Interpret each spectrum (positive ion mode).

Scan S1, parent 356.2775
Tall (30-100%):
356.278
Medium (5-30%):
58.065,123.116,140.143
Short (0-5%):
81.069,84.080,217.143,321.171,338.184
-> Composition C20H38NO4+; not identified further. Eluted at 605 s.
Annotated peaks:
356.278 precursor
217.143 C11H21O4+
140.143 C9H18N+
123.116 C9H15+
84.080 C5H10N+
81.069 C6H9+
58.065 C3H8N+

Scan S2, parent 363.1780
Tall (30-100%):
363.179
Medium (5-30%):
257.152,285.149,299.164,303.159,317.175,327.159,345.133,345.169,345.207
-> Likely formula C20H26O6 ([M+H]+, ion C20H27O6+). Eluted at 606 s.
Annotated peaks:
363.179 precursor
345.169 C20H25O5+ (loss of H2O)
327.159 C20H23O4+ (loss of 2 H2O)
317.175 C19H25O4+ (loss of CH2O2)
303.159 C18H23O4+ (loss of C2H4O2)
299.164 C19H23O3+ (loss of CH2O2 + H2O)
257.152 C17H21O2+

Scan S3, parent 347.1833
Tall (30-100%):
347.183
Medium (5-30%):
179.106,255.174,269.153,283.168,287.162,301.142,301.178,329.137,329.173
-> Composition C20H27O5+; not identified further. Eluted at 608 s.
Annotated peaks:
347.183 precursor
329.173 C20H25O4+ (loss of H2O)
301.178 C19H25O3+ (loss of CH2O2)
301.142 C18H21O4+ (loss of C2H6O)
287.162 C18H23O3+ (loss of C2H4O2)
283.168 C19H23O2+ (loss of CH2O2 + H2O)
269.153 C18H21O2+ (loss of C2H6O3)
255.174 C18H23O+ (loss of C2H4O4)
179.106 C11H15O2+

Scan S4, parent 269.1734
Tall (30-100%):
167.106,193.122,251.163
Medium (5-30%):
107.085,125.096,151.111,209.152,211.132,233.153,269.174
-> Composition C15H25O4+; not identified further. Eluted at 616 s.
Annotated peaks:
269.174 precursor
251.163 C15H23O3+ (loss of H2O)
233.153 C15H21O2+ (loss of 2 H2O)
211.132 C12H19O3+ (loss of C3H6O)
209.152 C13H21O2+ (loss of C2H4O2)
193.122 C12H17O2+ (loss of C3H8O2)
167.106 C10H15O2+
151.111 C10H15O+
125.096 C8H13O+
107.085 C8H11+

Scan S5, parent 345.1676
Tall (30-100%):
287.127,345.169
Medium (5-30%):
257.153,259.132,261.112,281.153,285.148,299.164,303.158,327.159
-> Composition C20H25O5+; not identified further. Eluted at 620 s.
Annotated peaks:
345.169 precursor
327.159 C20H23O4+ (loss of H2O)
303.158 C18H23O4+ (loss of C2H2O)
299.164 C19H23O3+ (loss of CH2O2)
287.127 C17H19O4+ (loss of C3H6O)
285.148 C18H21O3+ (loss of C2H4O2)
281.153 C19H21O2+ (loss of CH2O2 + H2O)
261.112 C15H17O4+ (loss of C5H8O)
259.132 C16H19O3+ (loss of C4H6O2)
257.153 C17H21O2+ (loss of C3H4O3)

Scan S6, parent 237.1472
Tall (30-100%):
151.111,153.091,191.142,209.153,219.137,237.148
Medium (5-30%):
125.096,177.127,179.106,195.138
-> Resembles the [M+H]+ spectrum of a known compound (C=CCc1cc(OC)c(O)cc1C, m/z 179.1067); the precursor differs by +C3H6O. 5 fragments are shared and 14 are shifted. Likely C14H20O3, observed as [M+H]+. The formula is firmer than the structure. Eluted at 620 s.
Annotated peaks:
237.148 precursor
219.137 C14H19O2+ (loss of H2O)
209.153 C13H21O2+ (loss of CO)
195.138 C12H19O2+ (loss of C2H2O)
191.142 C13H19O+ (loss of CH2O2)
179.106 C11H15O2+ (loss of C3H6O)
177.127 C12H17O+ (loss of C2H4O2)
153.091 C9H13O2+ (loss of C5H8O)
151.111 C10H15O+ (loss of C4H6O2)

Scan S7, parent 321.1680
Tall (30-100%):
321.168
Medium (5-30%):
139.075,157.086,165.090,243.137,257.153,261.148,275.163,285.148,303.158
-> Composition C18H25O5+; not identified further. Eluted at 622 s.
Annotated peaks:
321.168 precursor
303.158 C18H23O4+ (loss of H2O)
285.148 C18H21O3+ (loss of 2 H2O)
275.163 C17H23O3+ (loss of CH2O2)
261.148 C16H21O3+ (loss of C2H4O2)
257.153 C17H21O2+ (loss of CH2O2 + H2O)
243.137 C16H19O2+ (loss of C2H6O3)
165.090 C10H13O2+
157.086 C8H13O3+
139.075 C8H11O2+

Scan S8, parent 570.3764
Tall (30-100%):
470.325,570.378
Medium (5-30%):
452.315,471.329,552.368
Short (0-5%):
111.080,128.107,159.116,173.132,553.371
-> Composition C34H52NO6+; not identified further. Eluted at 628 s.
Annotated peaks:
570.378 precursor
552.368 C34H50NO5+ (loss of H2O)
470.325 C29H44NO4+
452.315 C29H42NO3+
173.132 C13H17+
159.116 C12H15+
128.107 C7H14NO+
111.080 C7H11O+

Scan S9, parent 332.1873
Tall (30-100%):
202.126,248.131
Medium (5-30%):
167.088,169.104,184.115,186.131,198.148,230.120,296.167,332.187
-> Likely formula C16H29NO4S ([M+H]+, ion C16H30NO4S+). Eluted at 628 s.
Annotated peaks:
332.187 precursor
296.167 C16H26NO2S+ (loss of 2 H2O)
248.131 C11H22NO3S+ (loss of C5H8O)
230.120 C11H20NO2S+
202.126 C10H20NOS+
198.148 C11H20NO2+
186.131 C10H20NS+
184.115 C10H18NS+
169.104 C10H17S+
167.088 C10H15S+

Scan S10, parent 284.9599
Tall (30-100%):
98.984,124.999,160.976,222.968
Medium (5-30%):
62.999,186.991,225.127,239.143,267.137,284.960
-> C6H12Cl3O4P, [M+H]+: Tris(2-chloroethyl) phosphate or an isomer (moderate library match). O=P(OCCCl)(OCCCl)OCCCl. Eluted at 633 s.

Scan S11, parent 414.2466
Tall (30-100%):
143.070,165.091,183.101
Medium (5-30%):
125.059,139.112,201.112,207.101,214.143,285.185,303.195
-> Likely formula C21H35NO7 ([M+H]+, ion C21H36NO7+). Eluted at 638 s.
Annotated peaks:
303.195 C19H27O3+
285.185 C19H25O2+
214.143 C11H20NO3+
207.101 C12H15O3+
201.112 C10H17O4+
183.101 C10H15O3+
165.091 C10H13O2+
143.070 C7H11O3+
139.112 C9H15O+
125.059 C7H9O2+

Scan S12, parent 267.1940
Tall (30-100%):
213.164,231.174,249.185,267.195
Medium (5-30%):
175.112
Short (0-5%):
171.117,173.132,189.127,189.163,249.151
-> Composition C16H27O3+; not identified further. Eluted at 643 s.
Annotated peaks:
267.195 precursor
249.185 C16H25O2+ (loss of H2O)
231.174 C16H23O+ (loss of 2 H2O)
213.164 C16H21+ (loss of 3 H2O)
173.132 C13H17+ (loss of C3H10O3)
171.117 C13H15+ (loss of C3H12O3)

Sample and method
Source given for the study: environmental samples
Acquired on: LTQ Orbitrap Elite
Extract: solid phase extraction, PPL 200 mg
Material: bulk seawater dissolved organic matter
Dataset: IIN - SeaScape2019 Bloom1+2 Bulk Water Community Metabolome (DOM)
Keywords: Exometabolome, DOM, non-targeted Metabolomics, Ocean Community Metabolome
